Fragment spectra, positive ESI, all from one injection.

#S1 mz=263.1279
105.0341 6 C7H5O+
147.0805 5 C10H11O+
161.0962 29 C11H13O+
189.0913 100 C12H13O2+ (loss of C3H6O2)
190.0946 14
221.1172 4 C13H17O3+ (loss of C2H2O)
Call: Composition C15H19O4+; not identified further. Eluted at 599 s.

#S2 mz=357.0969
81.0708 6 C6H9+
95.0863 7 C7H11+
101.0604 10 C5H9O2+
105.0705 24 C8H9+
106.0739 11
107.0859 6 C8H11+
121.1016 5
147.1170 4
151.0392 24 C8H7O3+
155.0702 4 C8H11O3+
277.2161 6
287.0891 12
313.1071 7 C18H17O5+ (loss of CO2)
324.0629 10
339.0864 100 C19H15O6+ (loss of H2O)
340.0899 23
355.2630 16
Call: C19H17O7+; most likely C19H16O7 as [M+H]+. No structure assigned. Eluted at 601 s.

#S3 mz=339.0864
67.0551 3 C5H7+
69.0707 3
81.0706 3
95.0864 4
101.0605 7
105.0706 36 C8H9+
105.0917 3
107.0862 3
111.0810 5
121.0651 7
121.1015 4
155.0702 3
171.1387 3
183.0652 3
277.2167 10
278.2201 4
295.2271 4
305.1401 4
311.0549 7 C17H11O6+ (loss of C2H4)
321.2576 3
324.0630 12 C18H12O6+•
339.0860 100 precursor
Call: Composition C19H15O6+; not identified further. This ion alone may not settle the call. Eluted at 601 s.

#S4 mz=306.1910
55.0552 8 C4H7+
69.0709 10 C5H9+
71.0866 34 C5H11+
73.0658 29 C4H9O+
101.0241 12 C4H5O3+
101.0605 68 C5H9O2+
105.0706 100 C8H9+
106.0739 13
115.0759 70 C6H11O2+
121.0652 7
129.0915 20 C7H13O2+
140.0785 8
155.0704 100 C8H11O3+
156.0737 8
183.0657 88
183.1009 7
184.0692 10
201.0759 10
269.1747 8
271.1538 37 C14H23O5+ (loss of H2O + NH3)
272.1579 7
287.1850 9
Call: C14H28NO6+; most likely C14H24O6 as [M+NH4]+. No structure assigned. Eluted at 605 s.

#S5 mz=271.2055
71.0865 5 C5H11+
81.0708 5 C6H9+
95.0863 6 C7H11+
101.0241 6
101.0603 4
109.1017 5 C8H13+
119.0859 5 C9H11+
155.0704 50
156.0739 5
159.1171 4 C12H15+
169.1013 7 C13H13+
171.1169 10 C13H15+
173.1328 5 C13H17+ (loss of C6H10O)
183.0656 9
197.1327 12 C15H17+ (loss of C4H10O)
211.1484 8 C16H19+ (loss of C3H8O)
213.1640 5 C16H21+ (loss of C3H6O)
225.1638 10 C17H21+ (loss of C2H6O)
241.1951 9 C18H25+ (loss of CH2O)
253.1950 100 C19H25+ (loss of H2O)
254.1984 23
271.2056 32 precursor
Call: Composition C19H27O+; not identified further. Eluted at 606 s.

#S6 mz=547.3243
101.0604 5 C5H9O2+
115.0758 3 C6H11O2+
117.0551 7 C5H9O3+
135.0809 5
173.0964 5 C12H13O+
209.1174 3 C12H17O3+
487.3030 58 C27H44NaO6+ (loss of C2H4O2)
488.3062 18
489.3094 2
547.3243 100 precursor
Call: C29H48NaO8+; most likely C29H48O8 as [M+Na]+. No structure assigned. Eluted at 606 s.

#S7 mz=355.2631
81.0708 17 C6H9+
93.0707 10 C7H9+
95.0863 16 C7H11+
101.0605 25 C5H9O2+
105.0705 53 C8H9+
107.0861 16 C8H11+
109.1017 11 C8H13+
119.0859 11 C9H11+
121.0653 14
121.1017 13 C9H13+
145.1014 10 C11H13+
147.1173 14 C11H15+
149.1330 12 C11H17+
151.0393 17
159.1170 12 C12H15+
177.1276 32 C12H17O+
197.0813 15
213.1641 12 C16H21+
277.2164 18 C18H29O2+ (loss of C6H6)
339.0867 12
339.1931 22
355.2633 100 precursor
Call: Composition C24H35O2+; not identified further. Class: Steroids and steroid derivatives. Eluted at 608 s.

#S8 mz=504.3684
101.0604 5 C5H9O2+
115.0758 7 C6H11O2+
117.0551 10 C5H9O3+
131.0707 13 C6H11O3+
135.0810 12
139.1121 11 C9H15O+
155.1068 7 C9H15O2+
173.0966 7 C12H13O+
173.1177 18 C9H17O3+
185.1332 4 C14H17+
196.0609 6 C9H10NO4+
209.1174 17 C12H17O3+
213.1281 5 C15H17O+
241.1228 5 C16H17O2+
321.2581 9
339.2685 16 C24H35O+
396.2896 7 C23H40O5+•
413.2661 14
414.3009 5 C26H40NO3+ (loss of C4H10O2)
468.3472 6 C30H46NO3+ (loss of 2 H2O)
486.3570 4 C30H48NO4+ (loss of H2O)
504.3685 100 precursor
Call: Tentative composition C30H50NO5+. Eluted at 608 s.

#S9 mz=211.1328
109.1017 54 C8H13+
110.1050 5
119.0859 5 C9H11+ (loss of C3H8O3)
123.0809 8 C8H11O+ (loss of C4H8O2)
137.0965 100 C9H13O+ (loss of C3H6O2)
138.0997 11
165.0912 14 C10H13O2+ (loss of C2H6O)
183.1019 7 C10H15O3+ (loss of C2H4)
211.1301 17
Call: Composition C12H19O3+; not identified further. Eluted at 608 s.

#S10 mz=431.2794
85.0656 9 C5H9O+
95.0864 9 C7H11+
105.0705 13 C8H9+
157.1013 11 C12H13+
159.1171 9 C12H15+
197.1329 12 C15H17+
211.1488 9 C16H19+
213.1277 13 C15H17O+
215.1434 11 C15H19O+
225.1277 13 C16H17O+
229.1590 15 C16H21O+
241.1225 12 C16H17O2+
243.1380 14 C16H19O2+
243.1749 9 C17H23O+
311.2007 13 C21H27O2+
317.2267 16 C24H29+
325.2531 21 C23H33O+
335.2371 88 C24H31O+ (loss of C2H8O4)
336.2405 26
353.2477 100 C24H33O2+ (loss of C2H6O3)
354.2510 28
371.2585 21 C24H35O3+ (loss of C2H4O2)
Call: Tentative composition C26H39O5+. Eluted at 609 s.

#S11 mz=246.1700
55.0553 13 C4H7+
70.0662 43
73.0658 14 C4H9O+
81.0707 13 C6H9+
91.0550 13 C7H7+
97.1019 28 C7H13+
105.0704 16 C8H9+
107.0861 25 C8H11+
109.1018 72 C8H13+
115.0758 18 C6H11O2+
120.0813 50
131.0858 14 C10H11+
133.1016 100 C10H13+
141.1277 19 C9H17O+
151.1119 86 C10H15O+ (loss of C2H9NO3)
169.1225 95 C10H17O2+ (loss of C2H7NO2)
174.1154 67
185.1329 37
187.1482 12
202.0208 13
211.0262 32
229.1436 21 C12H21O4+ (loss of NH3)
Call: Composition C12H24NO4+; not identified further. Eluted at 609 s.

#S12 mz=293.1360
67.0553 13 C5H7+
71.0866 23 C5H11+
81.0707 14 C6H9+
93.0708 14 C7H9+
95.0500 16 C6H7O+
95.0864 17 C7H11+
99.0812 23 C6H11O+
105.0706 100 C8H9+
107.0861 10 C8H11+
109.1019 11 C8H13+
115.0759 11 C6H11O2+
121.1018 12 C9H13+
125.0967 11 C8H13O+
135.0809 13
137.0964 12 C9H13O+
151.1120 88 C10H15O+
163.1118 14 C11H15O+
177.1276 13 C12H17O+
233.1153 24 C12H18NaO3+ (loss of C2H4O2)
275.2010 12
277.2162 29
293.1362 72 precursor
Call: C14H22NaO5+; most likely C14H22O5 as [M+Na]+. No structure assigned. Eluted at 609 s.

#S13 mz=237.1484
81.0707 5 C6H9+
83.0500 73 C5H7O+
93.0707 12 C7H9+
105.0705 11 C8H9+
107.0861 11 C8H11+
109.0653 10 C7H9O+
121.0653 4
121.1016 31 C9H13+
135.0809 6
135.1172 20 C10H15+
137.0963 4 C9H13O+
145.1014 22 C11H13+ (loss of C3H8O3)
149.0963 41 C10H13O+ (loss of C4H8O2)
150.0998 5
163.1118 100 C11H15O+ (loss of C3H6O2)
164.1153 13
173.0963 6 C12H13O+ (loss of C2H8O2)
181.0862 19 C10H13O3+ (loss of C4H8)
181.1223 8 C11H17O2+ (loss of C3H4O)
191.1069 40 C12H15O2+ (loss of C2H6O)
192.1106 6
237.1483 54 precursor
Call: Composition C14H21O3+; not identified further. Eluted at 610 s.

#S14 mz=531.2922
81.0708 6 C6H9+
100.1128 5
101.0604 7 C5H9O2+
105.0704 5 C8H9+
115.0758 6 C6H11O2+
117.0550 5 C5H9O3+
141.0163 6 C4H6NaO4+
170.0450 5
173.0958 5 C12H13O+
185.1327 6 C14H17+
186.2219 13
211.1121 7 C15H15O+
213.1273 13 C15H17O+
239.1066 15 C16H15O2+
318.1484 5
336.1589 8
389.3056 7
413.2660 100 C24H38NaO4+
414.2661 28
431.2781 5 C24H40NaO5+
470.2884 5
531.2930 57 precursor
Call: C28H44NaO8+; most likely C28H44O8 as [M+Na]+. No structure assigned. Class: Steroids and steroid derivatives. Eluted at 612 s.

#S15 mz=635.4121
86.0972 34 C5H12N+
173.0961 8 C12H13O+
181.1338 28 C10H17N2O+
185.1652 21 C10H21N2O+
209.1298 26 C11H17N2O2+
213.1599 21 C11H21N2O2+
215.1391 12 C10H19N2O3+
253.2273 16 C15H29N2O+
281.2224 10 C16H29N2O2+
282.1812 87 C14H24N3O3+
283.1826 13
310.1762 100 C15H24N3O4+
311.1794 17
322.2127 23 C17H28N3O3+
350.2436 8
364.2227 8
378.2386 25
395.2650 27 C20H35N4O4+
423.2599 47
424.2624 12
449.3119 7
477.3068 16
Call: C32H55N6O7+; most likely C32H54N6O7 as [M+H]+. No structure assigned. Class: Carboxylic acids and derivatives. Eluted at 613 s.

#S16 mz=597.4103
76.0403 10 C2H6NO2+
115.0757 14 C6H11O2+
130.0867 19 C6H12NO2+
209.1334 9 C16H17+
227.1432 10 C16H19O+
319.2422 27 C24H31+
320.2462 9
337.2527 75
338.2563 21
355.2635 8
394.2738 12 C23H38O5+•
412.2845 25 C23H40O6+•
413.2885 8
466.3316 100 C30H44NO3+
467.3349 37
484.3422 78 C30H46NO4+
485.3454 30
526.3524 25 C32H48NO5+ (loss of H9NO3)
527.3561 9
544.3636 16 C32H50NO6+ (loss of 2 H2O + NH3)
562.3740 22 C32H52NO7+ (loss of H2O + NH3)
563.3772 8
Call: C32H57N2O8+; most likely C32H53NO8 as [M+NH4]+. No structure assigned. Class: Steroids and steroid derivatives. Eluted at 613 s.

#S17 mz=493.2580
107.0497 4 C7H7O+
117.0550 5 C5H9O3+
135.0809 100
136.0842 10
173.0964 17 C12H13O+
209.1175 29 C12H17O3+
325.1800 9 C21H25O3+
353.2472 6 C24H33O2+
Call: C30H37O6+; most likely C30H36O6 as [M+H]+. No structure assigned. Class: Benzene and substituted derivatives. Eluted at 614 s.
Structure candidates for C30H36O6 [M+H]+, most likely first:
C=C(C)c1ccc(OCC(O)COc2ccc(C(C)(C)c3ccc(OCC(O)CO)cc3)cc2)cc1 (in silico) 18%
not listed 82%

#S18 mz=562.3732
76.0403 18 C2H6NO2+
114.0554 19 C5H8NO2+
115.0758 83 C6H11O2+
130.0867 45 C6H12NO2+
209.1334 20 C16H17+
213.1638 15 C16H21+
227.1432 26 C16H19O+
293.2267 18 C22H29+
319.2422 55
320.2455 16
337.2527 100 C24H33O+
338.2559 25
366.2784 14
394.2743 25 C23H38O5+•
412.2845 38 C26H38NO3+
466.3319 78 C30H44NO3+ (loss of C2H8O4)
467.3354 27
484.3421 33 C30H46NO4+ (loss of C2H6O3)
526.3519 20 C32H48NO5+ (loss of 2 H2O)
544.3633 47 C32H50NO6+ (loss of H2O)
545.3664 17
562.3746 45 precursor
Call: Tentative composition C32H52NO7+. Eluted at 614 s.

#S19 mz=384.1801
100.1129 48 C6H14N+
101.0605 25 C5H9O2+
105.0705 66 C8H9+
115.0758 63 C6H11O2+
121.0653 27
121.1018 25 C9H13+
135.0811 27
159.1173 24 C12H15+
170.0450 35 C7H8NO4+
185.0965 24 C13H13O+
185.1328 61 C14H17+
209.1327 34 C16H17+
213.1277 100 C15H17O+
237.1275 54 C17H17O+
241.1227 61 C16H17O2+
265.1225 43 C18H17O2+
283.1335 28 C18H19O3+
306.1501 47 C20H20NO2+ (loss of C2H6O3)
324.1603 31 C20H22NO3+ (loss of C2H4O2)
338.1750 48 C21H24NO3+ (loss of CH2O2)
366.1703 50 C22H24NO4+ (loss of H2O)
384.1799 71 precursor
Call: Composition C22H26NO5+; not identified further. Eluted at 616 s.

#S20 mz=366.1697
59.0503 13 C3H7O+
69.0709 13 C5H9+
73.0658 13 C4H9O+
81.0708 12 C6H9+
101.0606 14 C5H9O2+
105.0706 32 C8H9+
109.1016 11 C8H13+
115.0758 22 C6H11O2+
121.0651 12
133.1016 10 C10H13+
135.0809 100
173.1181 19 C9H17O3+
213.1278 31 C15H17O+
241.1219 13 C16H17O2+
263.1066 13 C18H15O2+
277.2166 11
306.1487 18 C20H20NO2+ (loss of C2H4O2)
320.1642 11 C21H22NO2+ (loss of CH2O2)
334.1456 10 C21H20NO3+ (loss of CH4O)
338.1749 17 C21H24NO3+ (loss of CO)
348.1601 16 C22H22NO3+ (loss of H2O)
366.1696 48 precursor
Call: Composition C22H24NO4+; not identified further. Eluted at 617 s.

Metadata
Sample origin: Fusarium fujikuroi
Acquired on: Q Exactive
This injection: material: culture extract; treatment: conditioned medium of R. solanacearum GMI1000 (ralsolamycin producer); medium: low-nitrogen ICI medium (6 mM NH4NO3)
Study: Fusarium
Accession: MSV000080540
